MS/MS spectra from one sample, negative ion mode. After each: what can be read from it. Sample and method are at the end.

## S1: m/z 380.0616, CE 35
107.0360 2
108.0196 2
133.0152 15
150.0417 100 C5H4N5O-
282.0840 63 C10H12N5O5- (H3PO4 lost)
283.0862 2
Assignment: Formula only (level 4): C10H16N5O9P, [M-H]-. tR 4.9 min.

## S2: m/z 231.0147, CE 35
59.0134 5 C2H3O2-
61.0007 4
63.0447 4
71.0135 71 C3H3O2-
85.0606 4
115.0033 100 C4H3O4-
149.9725 5
149.9801 6
149.9873 7
150.0010 4
Assignment: Composition C8H7O8-; not identified further. tR 5.4 min.

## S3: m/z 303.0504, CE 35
94.9248 4
135.0308 100 C5H3N4O-
200.0561 2
211.1389 2
217.0555 2
232.1907 2
243.0624 2
267.0733 100 C10H11N4O5- (HCl lost)
268.0752 2
Assignment: Composition C10H12ClN4O5-; not identified further. tR 5.3 min.

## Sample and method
Organism: Vibrio cholerae
MS platform: Thermo Fusion Orbitrap
This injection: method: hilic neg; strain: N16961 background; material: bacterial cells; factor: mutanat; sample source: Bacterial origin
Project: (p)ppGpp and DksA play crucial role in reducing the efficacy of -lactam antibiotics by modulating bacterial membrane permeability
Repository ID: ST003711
